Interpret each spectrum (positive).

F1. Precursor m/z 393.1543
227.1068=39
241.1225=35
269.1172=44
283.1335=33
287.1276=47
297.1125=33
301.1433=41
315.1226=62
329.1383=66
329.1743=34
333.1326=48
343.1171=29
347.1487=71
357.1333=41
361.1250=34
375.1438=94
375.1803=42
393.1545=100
Ion C20H25O8+, likely [M+H]+ of C20H24O8; structure open. Estimated probability 0.89. Eluted at 13.8 min.
Peak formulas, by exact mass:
393.1545 = C20H25O8+ precursor
375.1438 = C20H23O7+ (H2O lost)
357.1333 = C20H21O6+ (2 H2O lost)
347.1487 = C19H23O6+ (CH2O2 lost)
343.1171 = C19H19O6+ (CH6O2 lost)
333.1326 = C18H21O6+ (C2H4O2 lost)
329.1383 = C19H21O5+ (CH2O2 + H2O lost)
315.1226 = C18H19O5+ (C2H6O3 lost)
301.1433 = C18H21O4+ (C2H4O4 lost)
297.1125 = C18H17O4+ (C2H8O4 lost)
287.1276 = C17H19O4+
283.1335 = C18H19O3+
269.1172 = C17H17O3+
241.1225 = C16H17O2+
227.1068 = C15H15O2+

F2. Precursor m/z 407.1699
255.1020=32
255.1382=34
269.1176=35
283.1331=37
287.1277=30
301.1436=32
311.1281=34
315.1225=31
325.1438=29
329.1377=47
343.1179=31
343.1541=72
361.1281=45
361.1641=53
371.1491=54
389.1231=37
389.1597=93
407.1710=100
Ion C21H27O8+, likely [M+H]+ of C21H26O8; structure open. Estimated probability 0.85. Eluted at 13.8 min.
Peak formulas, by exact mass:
407.1710 = C21H27O8+ precursor
389.1597 = C21H25O7+ (H2O lost)
371.1491 = C21H23O6+ (2 H2O lost)
361.1641 = C20H25O6+ (CH2O2 lost)
361.1281 = C19H21O7+ (C2H6O lost)
343.1541 = C20H23O5+ (CH2O2 + H2O lost)
343.1179 = C19H19O6+ (C2H8O2 lost)
329.1377 = C19H21O5+ (C2H6O3 lost)
325.1438 = C20H21O4+ (CH6O4 lost)
315.1225 = C18H19O5+ (C3H8O3 lost)
311.1281 = C19H19O4+ (C2H8O4 lost)
301.1436 = C18H21O4+
287.1277 = C17H19O4+
283.1331 = C18H19O3+
269.1176 = C17H17O3+
255.1382 = C17H19O2+
255.1020 = C16H15O3+

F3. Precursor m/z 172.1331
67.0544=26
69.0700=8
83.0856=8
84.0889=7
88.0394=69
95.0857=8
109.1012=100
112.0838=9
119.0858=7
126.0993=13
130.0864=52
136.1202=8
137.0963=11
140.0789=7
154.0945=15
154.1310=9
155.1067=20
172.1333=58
Ion formula C9H18NO2+; adduct and structure open. Estimated probability 0.99. Eluted at 13.8 min.
Peak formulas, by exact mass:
172.1333 = C9H18NO2+ precursor
155.1067 = C9H15O2+ (NH3 lost)
137.0963 = C9H13O+ (H2O + NH3 lost)
130.0864 = C6H12NO2+ (C3H6 lost)
119.0858 = C9H11+ (2 H2O + NH3 lost)
109.1012 = C8H13+ (CH5NO2 lost)
95.0857 = C7H11+ (C2H7NO2 lost)
88.0394 = C3H6NO2+ (C6H12 lost)
83.0856 = C6H11+ (C3H7NO2 lost)
69.0700 = C5H9+
67.0544 = C5H7+

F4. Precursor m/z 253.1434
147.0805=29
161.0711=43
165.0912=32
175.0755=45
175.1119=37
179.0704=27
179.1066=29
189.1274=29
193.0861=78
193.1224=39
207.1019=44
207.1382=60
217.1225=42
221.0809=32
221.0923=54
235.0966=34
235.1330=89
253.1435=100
Ion formula C14H21O4+; adduct and structure open. Estimated probability 0.98. Eluted at 13.8 min.
Peak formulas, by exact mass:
253.1435 = C14H21O4+ precursor
235.1330 = C14H19O3+ (H2O lost)
217.1225 = C14H17O2+ (2 H2O lost)
207.1382 = C13H19O2+ (CH2O2 lost)
207.1019 = C12H15O3+ (C2H6O lost)
193.1224 = C12H17O2+ (C2H4O2 lost)
193.0861 = C11H13O3+ (C3H8O lost)
189.1274 = C13H17O+ (CH2O2 + H2O lost)
179.1066 = C11H15O2+ (C3H6O2 lost)
179.0704 = C10H11O3+ (C4H10O lost)
175.1119 = C12H15O+ (C2H6O3 lost)
175.0755 = C11H11O2+ (C3H10O2 lost)
165.0912 = C10H13O2+ (C4H8O2 lost)
147.0805 = C10H11O+

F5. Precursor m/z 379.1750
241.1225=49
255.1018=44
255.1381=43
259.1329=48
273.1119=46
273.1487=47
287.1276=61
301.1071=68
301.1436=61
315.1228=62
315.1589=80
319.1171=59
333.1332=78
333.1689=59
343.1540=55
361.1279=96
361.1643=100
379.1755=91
Ion C20H27O7+, likely [M+H]+ of C20H26O7; structure open. Estimated probability 0.94. Eluted at 13.9 min.
Peak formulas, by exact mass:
379.1755 = C20H27O7+ precursor
361.1643 = C20H25O6+ (H2O lost)
343.1540 = C20H23O5+ (2 H2O lost)
333.1332 = C18H21O6+ (C2H6O lost)
319.1171 = C17H19O6+ (C3H8O lost)
315.1589 = C19H23O4+ (CH2O2 + H2O lost)
315.1228 = C18H19O5+ (C2H8O2 lost)
301.1436 = C18H21O4+ (C2H6O3 lost)
301.1071 = C17H17O5+ (C3H10O2 lost)
287.1276 = C17H19O4+ (C3H8O3 lost)
273.1487 = C17H21O3+
273.1119 = C16H17O4+
259.1329 = C16H19O3+
255.1381 = C17H19O2+
241.1225 = C16H17O2+

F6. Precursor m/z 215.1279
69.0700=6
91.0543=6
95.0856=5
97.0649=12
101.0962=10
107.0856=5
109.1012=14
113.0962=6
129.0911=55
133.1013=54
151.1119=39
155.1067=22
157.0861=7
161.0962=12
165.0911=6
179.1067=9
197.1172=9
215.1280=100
Ion formula C11H19O4+; adduct and structure open. Estimated probability 0.99. Eluted at 13.9 min.
Peak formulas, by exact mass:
215.1280 = C11H19O4+ precursor
197.1172 = C11H17O3+ (H2O lost)
179.1067 = C11H15O2+ (2 H2O lost)
165.0911 = C10H13O2+ (CH6O2 lost)
161.0962 = C11H13O+ (3 H2O lost)
157.0861 = C8H13O3+ (C3H6O lost)
155.1067 = C9H15O2+ (C2H4O2 lost)
151.1119 = C10H15O+ (CH2O2 + H2O lost)
133.1013 = C10H13+ (CH6O4 lost)
129.0911 = C7H13O2+ (C4H6O2 lost)
113.0962 = C7H13O+
109.1012 = C8H13+
107.0856 = C8H11+
101.0962 = C6H13O+
97.0649 = C6H9O+
95.0856 = C7H11+
91.0543 = C7H7+
69.0700 = C5H9+

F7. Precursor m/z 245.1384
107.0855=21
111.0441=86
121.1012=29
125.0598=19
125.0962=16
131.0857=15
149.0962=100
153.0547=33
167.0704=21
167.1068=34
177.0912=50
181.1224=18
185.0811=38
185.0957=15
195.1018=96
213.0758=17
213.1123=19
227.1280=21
Ion C12H21O5+, likely [M+H]+ of C12H20O5; structure open. Estimated probability 0.96. Eluted at 14.0 min.
Peak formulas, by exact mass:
227.1280 = C12H19O4+ (H2O lost)
213.1123 = C11H17O4+ (CH4O lost)
195.1018 = C11H15O3+ (CH6O2 lost)
185.0811 = C9H13O4+ (C3H8O lost)
181.1224 = C11H17O2+ (CH2O2 + H2O lost)
177.0912 = C11H13O2+ (CH8O3 lost)
167.1068 = C10H15O2+ (C2H6O3 lost)
167.0704 = C9H11O3+ (C3H10O2 lost)
149.0962 = C10H13O+ (C2H8O4 lost)
131.0857 = C10H11+
125.0962 = C8H13O+
125.0598 = C7H9O2+
121.1012 = C9H13+
111.0441 = C6H7O2+
107.0855 = C8H11+

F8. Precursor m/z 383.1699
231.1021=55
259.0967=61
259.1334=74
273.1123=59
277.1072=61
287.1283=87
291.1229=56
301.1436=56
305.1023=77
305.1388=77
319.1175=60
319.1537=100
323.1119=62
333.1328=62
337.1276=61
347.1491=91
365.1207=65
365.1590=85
Ion C19H27O8+, likely [M+H]+ of C19H26O8; structure open. Estimated probability 0.95. Eluted at 14.0 min.
Peak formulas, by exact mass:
365.1590 = C19H25O7+ (H2O lost)
347.1491 = C19H23O6+ (2 H2O lost)
337.1276 = C17H21O7+ (C2H6O lost)
333.1328 = C18H21O6+ (CH6O2 lost)
323.1119 = C16H19O7+ (C3H8O lost)
319.1537 = C18H23O5+ (CH2O2 + H2O lost)
319.1175 = C17H19O6+ (C2H8O2 lost)
305.1388 = C17H21O5+ (C2H6O3 lost)
305.1023 = C16H17O6+ (C3H10O2 lost)
301.1436 = C18H21O4+ (CH6O4 lost)
291.1229 = C16H19O5+ (C3H8O3 lost)
287.1283 = C17H19O4+ (C2H8O4 lost)
277.1072 = C15H17O5+
273.1123 = C16H17O4+
259.1334 = C16H19O3+
231.1021 = C14H15O3+

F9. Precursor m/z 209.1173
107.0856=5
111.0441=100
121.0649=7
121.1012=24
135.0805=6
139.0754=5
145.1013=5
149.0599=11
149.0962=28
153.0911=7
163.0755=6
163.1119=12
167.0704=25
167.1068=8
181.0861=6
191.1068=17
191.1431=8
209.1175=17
Ion formula C12H17O3+; adduct and structure open. Estimated probability 1.00. Eluted at 14.0 min.
Peak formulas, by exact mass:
209.1175 = C12H17O3+ precursor
191.1068 = C12H15O2+ (H2O lost)
181.0861 = C10H13O3+ (C2H4 lost)
167.1068 = C10H15O2+ (C2H2O lost)
167.0704 = C9H11O3+ (C3H6 lost)
163.1119 = C11H15O+ (CH2O2 lost)
163.0755 = C10H11O2+ (C2H6O lost)
153.0911 = C9H13O2+ (C3H4O lost)
149.0962 = C10H13O+ (C2H4O2 lost)
149.0599 = C9H9O2+ (C3H8O lost)
145.1013 = C11H13+ (CH2O2 + H2O lost)
139.0754 = C8H11O2+ (C4H6O lost)
135.0805 = C9H11O+ (C3H6O2 lost)
121.1012 = C9H13+ (C3H4O3 lost)
121.0649 = C8H9O+ (C4H8O2 lost)
111.0441 = C6H7O2+ (C6H10O lost)
107.0856 = C8H11+

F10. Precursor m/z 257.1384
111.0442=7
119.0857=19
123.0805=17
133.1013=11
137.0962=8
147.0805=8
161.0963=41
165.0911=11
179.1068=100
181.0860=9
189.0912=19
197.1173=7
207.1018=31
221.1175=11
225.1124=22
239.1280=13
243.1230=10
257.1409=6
Ion C13H21O5+, likely [M+H]+ of C13H20O5; structure open. Estimated probability 0.88. Eluted at 14.0 min.
Peak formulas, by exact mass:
257.1409 = C13H21O5+ precursor
243.1230 = C12H19O5+ (CH2 lost)
239.1280 = C13H19O4+ (H2O lost)
225.1124 = C12H17O4+ (CH4O lost)
221.1175 = C13H17O3+ (2 H2O lost)
207.1018 = C12H15O3+ (CH6O2 lost)
197.1173 = C11H17O3+ (C2H4O2 lost)
189.0912 = C12H13O2+ (CH8O3 lost)
181.0860 = C10H13O3+ (C3H8O2 lost)
179.1068 = C11H15O2+ (C2H6O3 lost)
165.0911 = C10H13O2+ (C3H8O3 lost)
161.0963 = C11H13O+ (C2H8O4 lost)
147.0805 = C10H11O+
137.0962 = C9H13O+
133.1013 = C10H13+
123.0805 = C8H11O+
119.0857 = C9H11+
111.0442 = C6H7O2+

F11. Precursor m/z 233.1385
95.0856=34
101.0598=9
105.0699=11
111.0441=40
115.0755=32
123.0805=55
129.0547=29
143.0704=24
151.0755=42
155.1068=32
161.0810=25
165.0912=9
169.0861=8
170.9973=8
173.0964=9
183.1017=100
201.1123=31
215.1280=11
Ion C11H21O5+, likely [M+H]+ of C11H20O5; structure open. Estimated probability 0.99. Eluted at 14.0 min.
Peak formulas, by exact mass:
215.1280 = C11H19O4+ (H2O lost)
201.1123 = C10H17O4+ (CH4O lost)
183.1017 = C10H15O3+ (CH6O2 lost)
169.0861 = C9H13O3+ (C2H8O2 lost)
165.0912 = C10H13O2+ (CH8O3 lost)
161.0810 = C7H13O4+ (C4H8O lost)
155.1068 = C9H15O2+ (C2H6O3 lost)
151.0755 = C9H11O2+ (C2H10O3 lost)
143.0704 = C7H11O3+ (C4H10O2 lost)
129.0547 = C6H9O3+
123.0805 = C8H11O+
115.0755 = C6H11O2+
111.0441 = C6H7O2+
105.0699 = C8H9+
101.0598 = C5H9O2+
95.0856 = C7H11+

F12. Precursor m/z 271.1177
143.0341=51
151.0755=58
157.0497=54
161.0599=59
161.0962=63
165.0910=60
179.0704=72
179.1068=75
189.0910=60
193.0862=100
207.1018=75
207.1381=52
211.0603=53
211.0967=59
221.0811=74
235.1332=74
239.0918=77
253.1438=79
Ion formula C13H19O6+; adduct and structure open. Estimated probability 1.00. Eluted at 14.0 min.
Peak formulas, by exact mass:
239.0918 = C12H15O5+ (CH4O lost)
221.0811 = C12H13O4+ (CH6O2 lost)
211.0967 = C11H15O4+ (C2H4O2 lost)
211.0603 = C10H11O5+ (C3H8O lost)
207.1018 = C12H15O3+ (CH2O2 + H2O lost)
193.0862 = C11H13O3+ (C2H6O3 lost)
189.0910 = C12H13O2+ (CH6O4 lost)
179.1068 = C11H15O2+ (C2H4O4 lost)
179.0704 = C10H11O3+ (C3H8O3 lost)
165.0910 = C10H13O2+
161.0962 = C11H13O+
161.0599 = C10H9O2+
157.0497 = C7H9O4+
151.0755 = C9H11O2+
143.0341 = C6H7O4+

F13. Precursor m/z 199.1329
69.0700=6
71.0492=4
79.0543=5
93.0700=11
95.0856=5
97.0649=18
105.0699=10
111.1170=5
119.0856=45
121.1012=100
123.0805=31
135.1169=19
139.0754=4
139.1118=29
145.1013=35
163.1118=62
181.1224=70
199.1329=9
Ion formula C11H19O3+; adduct and structure open. Estimated probability 1.00. Eluted at 14.1 min.
Peak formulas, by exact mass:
199.1329 = C11H19O3+ precursor
181.1224 = C11H17O2+ (H2O lost)
163.1118 = C11H15O+ (2 H2O lost)
145.1013 = C11H13+ (3 H2O lost)
139.1118 = C9H15O+ (C2H4O2 lost)
139.0754 = C8H11O2+ (C3H8O lost)
135.1169 = C10H15+ (CH2O2 + H2O lost)
123.0805 = C8H11O+ (C3H8O2 lost)
121.1012 = C9H13+ (C2H6O3 lost)
119.0856 = C9H11+ (C2H8O3 lost)
111.1170 = C8H15+ (C3H4O3 lost)
105.0699 = C8H9+ (C3H10O3 lost)
97.0649 = C6H9O+
95.0856 = C7H11+
93.0700 = C7H9+
79.0543 = C6H7+
71.0492 = C4H7O+
69.0700 = C5H9+

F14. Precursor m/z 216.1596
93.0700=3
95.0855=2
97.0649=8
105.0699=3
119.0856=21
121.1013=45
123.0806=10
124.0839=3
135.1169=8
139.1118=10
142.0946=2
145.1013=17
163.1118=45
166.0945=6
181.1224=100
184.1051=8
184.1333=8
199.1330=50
Ion C11H22NO3+, likely [M+NH4]+ of C11H18O3; structure open. Estimated probability 0.98. Eluted at 14.1 min.
Peak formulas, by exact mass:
199.1330 = C11H19O3+ (NH3 lost)
184.1333 = C10H18NO2+ (CH4O lost)
181.1224 = C11H17O2+ (H2O + NH3 lost)
163.1118 = C11H15O+ (2 H2O + NH3 lost)
145.1013 = C11H13+ (H9NO3 lost)
139.1118 = C9H15O+ (C2H7NO2 lost)
135.1169 = C10H15+ (CH7NO3 lost)
123.0806 = C8H11O+ (C3H11NO2 lost)
121.1013 = C9H13+ (C2H9NO3 lost)
119.0856 = C9H11+ (C2H11NO3 lost)
97.0649 = C6H9O+
Ranked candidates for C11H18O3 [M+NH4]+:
0.30 5-(6-oxoheptyl)oxolan-2-one, CC(=O)CCCCCC1CCC(=O)O1
0.12 undecane-2,5,10-trione, CC(=O)CCCCC(=O)CCC(C)=O
0.04 CC(=O)CCCCC1OC(=O)CC1C (in silico)
0.54 something else

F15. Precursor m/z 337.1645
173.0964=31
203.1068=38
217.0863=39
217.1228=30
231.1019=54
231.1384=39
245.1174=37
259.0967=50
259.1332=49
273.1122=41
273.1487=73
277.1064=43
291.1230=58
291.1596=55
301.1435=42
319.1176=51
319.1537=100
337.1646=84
Ion C18H25O6+, likely [M+H]+ of C18H24O6; structure open. Estimated probability 0.89. Eluted at 14.1 min.
Peak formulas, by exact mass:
337.1646 = C18H25O6+ precursor
319.1537 = C18H23O5+ (H2O lost)
301.1435 = C18H21O4+ (2 H2O lost)
291.1596 = C17H23O4+ (CH2O2 lost)
291.1230 = C16H19O5+ (C2H6O lost)
277.1064 = C15H17O5+ (C3H8O lost)
273.1487 = C17H21O3+ (CH2O2 + H2O lost)
273.1122 = C16H17O4+ (C2H8O2 lost)
259.1332 = C16H19O3+ (C2H6O3 lost)
259.0967 = C15H15O4+ (C3H10O2 lost)
245.1174 = C15H17O3+ (C3H8O3 lost)
231.1384 = C15H19O2+
231.1019 = C14H15O3+
217.1228 = C14H17O2+
217.0863 = C13H13O3+
203.1068 = C13H15O2+
173.0964 = C12H13O+

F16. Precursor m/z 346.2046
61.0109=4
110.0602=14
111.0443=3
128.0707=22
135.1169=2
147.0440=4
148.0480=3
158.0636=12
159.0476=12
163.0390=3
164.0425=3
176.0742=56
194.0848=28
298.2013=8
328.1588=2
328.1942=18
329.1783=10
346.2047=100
Best ion formula, uncertain: C17H32NO4S+. Estimated probability 0.87. Eluted at 14.1 min.
Peak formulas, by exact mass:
346.2047 = C17H32NO4S+ precursor
329.1783 = C17H29O4S+ (NH3 lost)
328.1942 = C17H30NO3S+ (H2O lost)
298.2013 = C16H28NO4+ (CH4S lost)
194.0848 = C7H16NO3S+
176.0742 = C7H14NO2S+
163.0390 = C9H7O3+
159.0476 = C7H11O2S+
158.0636 = C7H12NOS+
147.0440 = C9H7O2+
135.1169 = C10H15+
128.0707 = C6H10NO2+
111.0443 = C6H7O2+
110.0602 = C6H8NO+
61.0109 = C2H5S+

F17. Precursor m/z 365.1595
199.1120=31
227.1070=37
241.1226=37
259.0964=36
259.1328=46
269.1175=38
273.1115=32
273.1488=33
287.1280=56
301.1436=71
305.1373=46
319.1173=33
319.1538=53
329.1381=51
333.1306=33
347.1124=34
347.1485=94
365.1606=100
Ion C19H25O7+, likely [M+H]+ of C19H24O7; structure open. Estimated probability 0.95. Eluted at 14.1 min.
Peak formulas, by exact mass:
365.1606 = C19H25O7+ precursor
347.1485 = C19H23O6+ (H2O lost)
329.1381 = C19H21O5+ (2 H2O lost)
319.1538 = C18H23O5+ (CH2O2 lost)
319.1173 = C17H19O6+ (C2H6O lost)
301.1436 = C18H21O4+ (CH2O2 + H2O lost)
287.1280 = C17H19O4+ (C2H6O3 lost)
273.1488 = C17H21O3+ (C2H4O4 lost)
273.1115 = C16H17O4+ (C3H8O3 lost)
269.1175 = C17H17O3+ (C2H8O4 lost)
259.1328 = C16H19O3+
259.0964 = C15H15O4+
241.1226 = C16H17O2+
227.1070 = C15H15O2+
199.1120 = C14H15O+

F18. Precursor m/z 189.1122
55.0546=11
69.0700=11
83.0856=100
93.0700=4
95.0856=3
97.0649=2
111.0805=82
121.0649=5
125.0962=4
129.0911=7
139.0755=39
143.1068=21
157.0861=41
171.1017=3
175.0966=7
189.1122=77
Ion formula C9H17O4+; adduct and structure open. Estimated probability 1.00. Eluted at 14.1 min.
Peak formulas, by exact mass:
189.1122 = C9H17O4+ precursor
175.0966 = C8H15O4+ (CH2 lost)
157.0861 = C8H13O3+ (CH4O lost)
143.1068 = C8H15O2+ (CH2O2 lost)
139.0755 = C8H11O2+ (CH6O2 lost)
129.0911 = C7H13O2+ (C2H4O2 lost)
121.0649 = C8H9O+ (CH8O3 lost)
111.0805 = C7H11O+ (C2H6O3 lost)
93.0700 = C7H9+ (C2H8O4 lost)
83.0856 = C6H11+
69.0700 = C5H9+
55.0546 = C4H7+

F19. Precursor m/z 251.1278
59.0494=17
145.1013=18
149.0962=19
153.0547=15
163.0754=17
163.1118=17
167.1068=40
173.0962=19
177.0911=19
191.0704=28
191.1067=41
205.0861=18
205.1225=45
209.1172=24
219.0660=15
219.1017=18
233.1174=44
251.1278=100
Ion formula C14H19O4+; adduct and structure open. Estimated probability 0.99. Eluted at 14.1 min.
Peak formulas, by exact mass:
251.1278 = C14H19O4+ precursor
233.1174 = C14H17O3+ (H2O lost)
219.1017 = C13H15O3+ (CH4O lost)
209.1172 = C12H17O3+ (C2H2O lost)
205.1225 = C13H17O2+ (CH2O2 lost)
205.0861 = C12H13O3+ (C2H6O lost)
191.1067 = C12H15O2+ (C2H4O2 lost)
191.0704 = C11H11O3+ (C3H8O lost)
177.0911 = C11H13O2+ (C3H6O2 lost)
173.0962 = C12H13O+ (C2H6O3 lost)
167.1068 = C10H15O2+ (C4H4O2 lost)
163.1118 = C11H15O+ (C3H4O3 lost)
163.0754 = C10H11O2+ (C4H8O2 lost)
153.0547 = C8H9O3+ (C6H10O lost)
149.0962 = C10H13O+
145.1013 = C11H13+
59.0494 = C3H7O+

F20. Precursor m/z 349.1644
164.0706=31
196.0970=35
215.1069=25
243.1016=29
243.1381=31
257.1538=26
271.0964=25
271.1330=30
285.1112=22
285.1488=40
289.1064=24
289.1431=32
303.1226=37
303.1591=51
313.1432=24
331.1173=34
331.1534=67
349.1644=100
Ion formula C19H25O6+; adduct and structure open. Estimated probability 1.00. Eluted at 14.2 min.
Peak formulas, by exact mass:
349.1644 = C19H25O6+ precursor
331.1534 = C19H23O5+ (H2O lost)
313.1432 = C19H21O4+ (2 H2O lost)
303.1591 = C18H23O4+ (CH2O2 lost)
303.1226 = C17H19O5+ (C2H6O lost)
289.1431 = C17H21O4+ (C2H4O2 lost)
289.1064 = C16H17O5+ (C3H8O lost)
285.1488 = C18H21O3+ (CH2O2 + H2O lost)
271.1330 = C17H19O3+ (C2H6O3 lost)
271.0964 = C16H15O4+ (C3H10O2 lost)
257.1538 = C17H21O2+ (C2H4O4 lost)
243.1381 = C16H19O2+
243.1016 = C15H15O3+
215.1069 = C14H15O2+

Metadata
Source given for the study: environmental samples
Material: algae extract 5% in marine DOM
Extract: PPL solid-phase extraction
Method: laboratory 24
Study: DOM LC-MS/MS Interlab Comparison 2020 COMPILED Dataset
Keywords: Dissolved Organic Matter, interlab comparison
